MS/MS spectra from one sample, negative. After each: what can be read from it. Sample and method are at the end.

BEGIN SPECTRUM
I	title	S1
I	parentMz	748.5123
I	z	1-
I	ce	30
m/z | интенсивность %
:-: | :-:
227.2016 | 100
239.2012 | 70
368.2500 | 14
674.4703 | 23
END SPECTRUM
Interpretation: Ion formula C39H75NO10P-; adduct and structure open. Likely class: Glycerophospholipids. (p = 0.99). RT 472 s.
Assigned peaks: 227.2016 = C14H27O2- | 239.2012 = C15H27O2- | 368.2500 = C28H32-•

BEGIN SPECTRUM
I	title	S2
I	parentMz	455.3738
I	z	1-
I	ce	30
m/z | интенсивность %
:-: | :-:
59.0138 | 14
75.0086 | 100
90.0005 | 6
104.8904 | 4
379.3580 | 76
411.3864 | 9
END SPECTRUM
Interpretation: Level 4: C27H51O5-. RT 475 s.
Assigned peaks: 59.0138 = C2H3O2- | 75.0086 = C2H3O3- | 379.3580 = C25H47O2- (loss of C2H4O3)

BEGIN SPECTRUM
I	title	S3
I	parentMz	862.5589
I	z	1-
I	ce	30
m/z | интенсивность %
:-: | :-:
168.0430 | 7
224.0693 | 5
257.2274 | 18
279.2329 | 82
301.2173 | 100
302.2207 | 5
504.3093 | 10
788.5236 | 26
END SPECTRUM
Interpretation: Lipid: PC 18:2_20:5 (C46H78NO8P, [M+CH3COO]-). Double-bond positions are not determined. RT 481 s.
Assigned peaks: 168.0430 = C4H11NO4P- | 224.0693 = C7H15NO5P- | 257.2274 = C19H29- | 279.2329 = C18H31O2- | 301.2173 = C20H29O2- | 504.3093 = C25H47NO7P- | 788.5236 = C45H75NO8P- (loss of C3H6O2)

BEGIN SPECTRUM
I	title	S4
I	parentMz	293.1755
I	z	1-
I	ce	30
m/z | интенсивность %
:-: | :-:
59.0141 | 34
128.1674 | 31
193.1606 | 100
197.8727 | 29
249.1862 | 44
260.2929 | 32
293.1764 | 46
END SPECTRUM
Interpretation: Ion formula C17H25O4-; adduct and structure open. (p = 0.96). RT 470 s.
Assigned peaks: 59.0141 = C2H3O2- | 193.1606 = C13H21O- | 249.1862 = C16H25O2- (loss of CO2) | 293.1764 = C17H25O4- (precursor)

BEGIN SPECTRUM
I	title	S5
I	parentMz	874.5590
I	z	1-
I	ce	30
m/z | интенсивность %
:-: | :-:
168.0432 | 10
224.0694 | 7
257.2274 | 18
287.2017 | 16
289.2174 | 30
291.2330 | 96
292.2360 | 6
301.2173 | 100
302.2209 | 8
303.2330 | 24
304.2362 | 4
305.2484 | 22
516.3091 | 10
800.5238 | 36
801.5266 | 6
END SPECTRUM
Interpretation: Fragments are those of a phosphatidylcholine. Mass fits PC 19:3_20:5, C47H78NO8P, as [M+CH3COO]-. RT 460 s.
Assigned peaks: 168.0432 = C4H11NO4P- | 224.0694 = C7H15NO5P- | 257.2274 = C19H29- | 287.2017 = C19H27O2- | 289.2174 = C19H29O2- | 291.2330 = C19H31O2- | 301.2173 = C20H29O2- | 303.2330 = C20H31O2- | 305.2484 = C20H33O2- | 516.3091 = C26H47NO7P- | 800.5238 = C46H75NO8P- (loss of C3H6O2)

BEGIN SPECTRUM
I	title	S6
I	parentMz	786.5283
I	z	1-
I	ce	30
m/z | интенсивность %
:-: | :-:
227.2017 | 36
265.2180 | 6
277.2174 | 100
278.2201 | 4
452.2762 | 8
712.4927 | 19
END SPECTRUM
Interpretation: [M+CH3COO]- of PC 14:0_18:3, C40H74NO8P (rule-based lipid annotation). RT 475 s.
Assigned peaks: 227.2017 = C14H27O2- | 265.2180 = C17H29O2- | 277.2174 = C18H29O2- | 712.4927 = C39H71NO8P- (loss of C3H6O2)

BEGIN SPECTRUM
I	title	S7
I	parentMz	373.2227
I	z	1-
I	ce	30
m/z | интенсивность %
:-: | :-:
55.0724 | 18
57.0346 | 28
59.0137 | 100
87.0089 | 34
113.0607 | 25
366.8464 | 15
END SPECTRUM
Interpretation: Ion formula C19H33O7-; adduct and structure open. (p = 0.96). RT 490 s.
Assigned peaks: 57.0346 = C3H5O- | 59.0137 = C2H3O2- | 87.0089 = C3H3O3- | 113.0607 = C6H9O2-

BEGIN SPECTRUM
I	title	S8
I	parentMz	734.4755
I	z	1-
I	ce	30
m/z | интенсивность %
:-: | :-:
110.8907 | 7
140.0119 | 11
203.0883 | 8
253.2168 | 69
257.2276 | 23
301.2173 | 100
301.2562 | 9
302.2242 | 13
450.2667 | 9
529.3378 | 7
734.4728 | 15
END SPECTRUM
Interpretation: PE 16:1_20:5, C41H70NO8P, [M-H]-; phosphatidylethanolamine by its class-specific fragments. Chain lengths come from the fragments; sn-positions and double-bond positions are open. RT 490 s.
Assigned peaks: 140.0119 = C2H7NO4P- | 253.2168 = C16H29O2- | 257.2276 = C19H29- | 301.2173 = C20H29O2- | 302.2242 = C20H30O2-• | 734.4728 = C41H69NO8P- (precursor)

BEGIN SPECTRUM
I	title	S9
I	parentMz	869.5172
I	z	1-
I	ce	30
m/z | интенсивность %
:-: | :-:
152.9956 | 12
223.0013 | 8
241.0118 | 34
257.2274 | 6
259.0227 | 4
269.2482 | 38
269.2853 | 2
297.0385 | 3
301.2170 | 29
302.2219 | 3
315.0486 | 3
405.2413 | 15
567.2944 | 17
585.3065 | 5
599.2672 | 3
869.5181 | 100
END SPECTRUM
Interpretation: Fragments are those of a phosphatidylinositol. Mass fits PI 17:0_20:5, C46H79O13P, as [M-H]-. Chain lengths come from the fragments; sn-positions and double-bond positions are open. RT 494 s.
Assigned peaks: 152.9956 = C3H6O5P- | 223.0013 = C6H8O7P- | 241.0118 = C6H10O8P- | 257.2274 = C19H29- | 259.0227 = C6H12O9P- | 269.2482 = C17H33O2- | 269.2853 = C18H37O- | 297.0385 = C9H14O9P- | 301.2170 = C20H29O2- | 315.0486 = C9H16O10P- | 405.2413 = C20H38O6P- | 567.2944 = C26H48O11P- | 869.5181 = C46H78O13P- (precursor)

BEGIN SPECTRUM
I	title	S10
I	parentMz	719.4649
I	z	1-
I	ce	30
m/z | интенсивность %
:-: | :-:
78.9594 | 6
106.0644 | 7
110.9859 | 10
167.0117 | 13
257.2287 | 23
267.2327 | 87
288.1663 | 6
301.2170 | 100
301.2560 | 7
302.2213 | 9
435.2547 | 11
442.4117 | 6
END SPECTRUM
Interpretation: Likely formula C41H69O8P ([M-H]-, ion C41H68O8P-). (p = 0.99). RT 474 s.
Ranked candidates for C41H69O8P [M-H]-: CCC=CCC=CCC=CCC=CCC=CCCCC(=O)OC(COC(=O)CCCCCCCC=CCCCCCCC)COP(=O)(O)OC 0.49 | CCC=CCC=CCC=CCC=CCCCCC(=O)OC(COC(=O)CCCCCCCC=CCC=CCCCCCC)COP(=O)(O)OC 0.03 | CCC=CCC=CCC=CCC=CCC=CCCCC(=O)OCC(COP(=O)(O)OC)OC(=O)CCCCCCCC=CCCCCCCC (in silico) 0.03 | something else 0.45
Assigned peaks: 78.9594 = O3P- | 110.9859 = CH4O4P- | 167.0117 = C4H8O5P- | 267.2327 = C17H31O2- | 301.2170 = C20H29O2-

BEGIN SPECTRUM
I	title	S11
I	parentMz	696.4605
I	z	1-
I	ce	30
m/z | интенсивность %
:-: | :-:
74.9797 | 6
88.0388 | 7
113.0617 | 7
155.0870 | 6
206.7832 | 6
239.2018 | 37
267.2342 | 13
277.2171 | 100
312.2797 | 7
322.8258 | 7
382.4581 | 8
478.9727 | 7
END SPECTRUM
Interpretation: Ion formula probably C38H67NO8P-. RT 484 s.
Assigned peaks: 113.0617 = C6H9O2- | 155.0870 = C12H11- | 239.2018 = C15H27O2- | 277.2171 = C18H29O2-

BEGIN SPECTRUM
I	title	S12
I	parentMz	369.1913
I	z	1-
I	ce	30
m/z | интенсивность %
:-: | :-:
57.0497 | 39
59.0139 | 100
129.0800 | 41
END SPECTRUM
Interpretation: Ion formula C19H29O7-; adduct and structure open. This ion alone may not settle the call. (p = 0.96). RT 481 s.
Assigned peaks: 59.0139 = C2H3O2-

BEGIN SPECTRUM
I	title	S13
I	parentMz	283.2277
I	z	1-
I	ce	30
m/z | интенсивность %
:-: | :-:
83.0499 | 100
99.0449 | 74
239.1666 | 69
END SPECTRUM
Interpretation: Ion formula C17H31O3-; adduct and structure open. (p = 0.96). RT 464 s.
Assigned peaks: 83.0499 = C5H7O- | 99.0449 = C5H7O2-

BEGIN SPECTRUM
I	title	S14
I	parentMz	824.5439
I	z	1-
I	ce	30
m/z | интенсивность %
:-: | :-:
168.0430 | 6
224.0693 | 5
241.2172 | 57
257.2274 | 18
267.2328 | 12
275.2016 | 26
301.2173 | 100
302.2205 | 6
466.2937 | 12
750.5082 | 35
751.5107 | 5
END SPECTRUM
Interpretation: Fragments are those of a phosphatidylcholine. Mass fits PC 15:0_20:5, C43H76NO8P, as [M+CH3COO]-. RT 487 s.
Assigned peaks: 168.0430 = C4H11NO4P- | 224.0693 = C7H15NO5P- | 241.2172 = C15H29O2- | 257.2274 = C19H29- | 267.2328 = C17H31O2- | 275.2016 = C18H27O2- | 301.2173 = C20H29O2- | 466.2937 = C22H45NO7P- | 750.5082 = C42H73NO8P- (loss of C3H6O2)

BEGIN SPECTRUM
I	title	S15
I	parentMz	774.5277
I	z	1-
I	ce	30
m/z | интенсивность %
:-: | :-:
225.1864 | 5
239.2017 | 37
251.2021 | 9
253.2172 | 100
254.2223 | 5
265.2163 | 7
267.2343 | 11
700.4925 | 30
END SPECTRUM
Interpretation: Head-group and chain ions give phosphatidylcholine: PC 15:1_16:1, C39H74NO8P, [M+CH3COO]-. Chain lengths come from the fragments; sn-positions and double-bond positions are open. RT 486 s.
Assigned peaks: 225.1864 = C14H25O2- | 239.2017 = C15H27O2- | 251.2021 = C16H27O2- | 253.2172 = C16H29O2- | 265.2163 = C17H29O2- | 700.4925 = C38H71NO8P- (loss of C3H6O2)

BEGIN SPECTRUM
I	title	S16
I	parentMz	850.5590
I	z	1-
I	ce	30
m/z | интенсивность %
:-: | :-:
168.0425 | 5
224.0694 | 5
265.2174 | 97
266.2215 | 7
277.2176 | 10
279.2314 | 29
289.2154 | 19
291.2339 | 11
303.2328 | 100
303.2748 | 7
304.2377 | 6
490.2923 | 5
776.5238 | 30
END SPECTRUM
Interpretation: phosphatidylcholine; PC 17:2_20:4; C45H78NO8P; [M+CH3COO]-. RT 473 s.
Assigned peaks: 168.0425 = C4H11NO4P- | 224.0694 = C7H15NO5P- | 265.2174 = C17H29O2- | 277.2176 = C18H29O2- | 291.2339 = C19H31O2- | 303.2328 = C20H31O2- | 776.5238 = C44H75NO8P- (loss of C3H6O2)

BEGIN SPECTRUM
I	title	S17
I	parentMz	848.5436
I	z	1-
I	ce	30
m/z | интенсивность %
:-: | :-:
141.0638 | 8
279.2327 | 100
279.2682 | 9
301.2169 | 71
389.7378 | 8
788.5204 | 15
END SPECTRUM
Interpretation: Head-group and chain ions give phosphatidylcholine: PC 18:2_20:5, C46H78NO8P, [M+HCOO]-. RT 479 s.
Assigned peaks: 279.2327 = C18H31O2- | 301.2169 = C20H29O2-

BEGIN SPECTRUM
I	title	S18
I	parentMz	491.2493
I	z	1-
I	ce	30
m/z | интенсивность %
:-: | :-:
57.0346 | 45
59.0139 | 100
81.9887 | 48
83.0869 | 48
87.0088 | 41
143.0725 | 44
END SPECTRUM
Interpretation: Ion formula C23H39O11-; adduct and structure open. This ion alone may not settle the call. (p = 0.93). RT 485 s.
Assigned peaks: 57.0346 = C3H5O- | 59.0139 = C2H3O2- | 83.0869 = C6H11- | 87.0088 = C3H3O3-

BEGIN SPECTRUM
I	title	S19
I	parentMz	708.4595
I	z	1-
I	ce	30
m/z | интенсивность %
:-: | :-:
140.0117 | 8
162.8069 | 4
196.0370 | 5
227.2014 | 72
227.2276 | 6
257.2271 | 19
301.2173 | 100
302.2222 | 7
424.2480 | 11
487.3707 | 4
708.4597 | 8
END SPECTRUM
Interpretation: Head-group and chain ions give phosphatidylethanolamine: PE 14:0_20:5, C39H68NO8P, [M-H]-. Chain lengths come from the fragments; sn-positions and double-bond positions are open. RT 474 s.
Assigned peaks: 140.0117 = C2H7NO4P- | 227.2014 = C14H27O2- | 257.2271 = C19H29- | 301.2173 = C20H29O2- | 424.2480 = C19H39NO7P- | 708.4597 = C39H67NO8P- (precursor)

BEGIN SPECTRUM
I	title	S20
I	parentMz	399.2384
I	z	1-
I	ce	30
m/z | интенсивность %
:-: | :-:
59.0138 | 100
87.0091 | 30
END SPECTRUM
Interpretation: Ion formula C21H35O7-; adduct and structure open. (p = 0.99). RT 491 s.
Assigned peaks: 59.0138 = C2H3O2- | 87.0091 = C3H3O3-

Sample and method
Sample origin: Caenorhabditis elegans
Mass spectrometer: Thermo Orbitrap ID-X Tribrid
Preparation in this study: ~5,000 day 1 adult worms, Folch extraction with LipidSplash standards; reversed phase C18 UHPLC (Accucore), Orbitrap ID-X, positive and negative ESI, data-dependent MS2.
Medium: NGM plates with OP50, 51 mM NaCl
Genotype: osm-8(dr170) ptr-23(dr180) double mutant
Material: whole worms (day 1 adults)
Time: day 1 adult
Method: negative mode lipidomics, C18
Dataset: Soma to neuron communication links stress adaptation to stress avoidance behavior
